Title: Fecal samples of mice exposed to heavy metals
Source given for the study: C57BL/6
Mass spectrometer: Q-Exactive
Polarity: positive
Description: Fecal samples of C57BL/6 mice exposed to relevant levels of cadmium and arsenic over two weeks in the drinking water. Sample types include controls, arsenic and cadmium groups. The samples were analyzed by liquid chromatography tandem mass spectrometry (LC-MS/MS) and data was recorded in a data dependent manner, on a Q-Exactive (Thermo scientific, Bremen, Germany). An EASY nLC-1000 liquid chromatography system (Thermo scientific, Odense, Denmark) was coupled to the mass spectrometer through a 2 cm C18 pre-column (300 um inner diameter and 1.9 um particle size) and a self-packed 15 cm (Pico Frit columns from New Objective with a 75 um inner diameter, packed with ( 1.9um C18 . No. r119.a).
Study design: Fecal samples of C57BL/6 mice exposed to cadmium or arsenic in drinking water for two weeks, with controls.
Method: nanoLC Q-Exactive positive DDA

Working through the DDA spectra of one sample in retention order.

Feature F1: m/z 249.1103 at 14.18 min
57.0708 69 C4H9+ (C8H9NaO4 lost)
59.0500 110 C3H7O+ (C9H11NaO3 lost)
71.0864 93 C5H11+ (C7H7NaO4 lost)
91.0548 66 C7H7+ (C5H11NaO4 lost)
93.0705 230 C7H9+ (C5H9NaO4 lost)
95.0863 107 C7H11+ (C5H7NaO4 lost)
109.1018 82 C8H13+ (C4H5NaO4 lost)
113.0604 69 C6H9O2+ (C6H9NaO2 lost)
118.0781 130 C9H10+•
123.0810 130 C8H11O+ (C4H7NaO3 lost)
137.0602 407 C8H9O2+ (C4H9NaO2 lost)
161.0961 540 C11H13O+ (CH5NaO3 lost)
163.0732 254 C8H12NaO2+ (C4H6O2 lost)
203.1049 999 C11H16NaO2+ (CH2O2 lost)
207.1365 91
231.1000 174 C12H16NaO3+ (H2O lost)
231.1387 68
249.1104 628 C12H18NaO4+ precursor
-> Ion formula C12H18NaO4+; adduct and structure open. This ion alone may not settle the call.

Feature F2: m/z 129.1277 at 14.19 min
55.0189 81
55.0552 581 C4H7+ (C4H10O lost)
57.0709 62 C4H9+ (C4H8O lost)
59.0501 120 C3H7O+ (C5H10 lost)
67.0551 52 C5H7+ (C3H10O lost)
69.0343 51
69.0708 959 C5H9+ (C3H8O lost)
71.0500 310 C4H7O+ (C4H10 lost)
73.0657 84 C4H9O+ (C4H8 lost)
83.0499 186
83.0863 999 C6H11+ (C2H6O lost)
84.0452 50
87.0811 45 C5H11O+ (C3H6 lost)
93.0705 74
101.0603 72
111.0446 307
111.0810 302
111.1175 41 C8H15+ (H2O lost)
-> C8H17O+; most likely C8H16O as [M+H]+. No structure assigned.
Possible structures for C8H16O [M+H]+ (probability): 1-Octen-3-ol, C=CC(O)CCCCC, p=0.11; 3,4-dimethylhexanal, CCC(C)C(C)CC=O, p=0.03; not listed, p=0.86

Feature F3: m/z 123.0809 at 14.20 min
55.0553 17
56.9657 28
57.0708 19 C4H9+ (C4H2O lost)
67.0551 105 C5H7+ (C3H4O lost)
70.0135 23
79.0186 69 C5H3O+ (C3H8 lost)
79.0550 159 C6H7+ (C2H4O lost)
81.0706 469 C6H9+ (C2H2O lost)
86.9934 10
88.0239 24
93.0706 15
95.0498 83 C6H7O+ (C2H4 lost)
95.0862 142 C7H11+ (CO lost)
105.0040 10
105.0339 28
105.0706 13
121.1017 12
123.0809 999 C8H11O+ precursor
-> Ion formula C8H11O+; adduct and structure open.

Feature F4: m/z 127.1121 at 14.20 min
55.0552 63 C4H7+ (C4H8O lost)
57.0345 166 C3H5O+ (C5H10 lost)
57.0709 198 C4H9+ (C4H6O lost)
67.0552 362 C5H7+ (C3H8O lost)
69.0708 179 C5H9+ (C3H6O lost)
71.0500 260 C4H7O+ (C4H8 lost)
79.0551 197 C6H7+ (C2H8O lost)
81.0343 118
81.0707 999 C6H9+ (C2H6O lost)
83.0500 118 C5H7O+ (C3H8 lost)
85.0292 71
85.0656 335 C5H9O+ (C3H6 lost)
99.0447 45
99.0811 121 C6H11O+ (C2H4 lost)
109.0294 64
109.0655 460
109.1018 599 C8H13+ (H2O lost)
127.1123 123 C8H15O+ precursor
-> Ion formula C8H15O+; adduct and structure open.

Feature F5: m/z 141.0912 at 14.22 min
55.0553 108 C4H7+ (C4H6O2 lost)
57.0345 154 C3H5O+ (C5H8O lost)
57.0709 117 C4H9+ (C4H4O2 lost)
67.0551 291 C5H7+ (C3H6O2 lost)
71.0500 136 C4H7O+ (C4H6O lost)
81.0707 567 C6H9+ (C2H4O2 lost)
83.0499 88 C5H7O+ (C3H6O lost)
83.0863 138 C6H11+ (C2H2O2 lost)
85.0292 169 C4H5O2+ (C4H8 lost)
85.0657 98 C5H9O+ (C3H4O lost)
95.0498 167 C6H7O+ (C2H6O lost)
95.0862 999 C7H11+ (CH2O2 lost)
97.0655 176 C6H9O+ (C2H4O lost)
99.0448 124 C5H7O2+ (C3H6 lost)
99.0811 379 C6H11O+ (C2H2O lost)
123.0809 385 C8H11O+ (H2O lost)
123.1174 234
141.0915 321 C8H13O2+ precursor
-> Ion formula C8H13O2+; adduct and structure open.
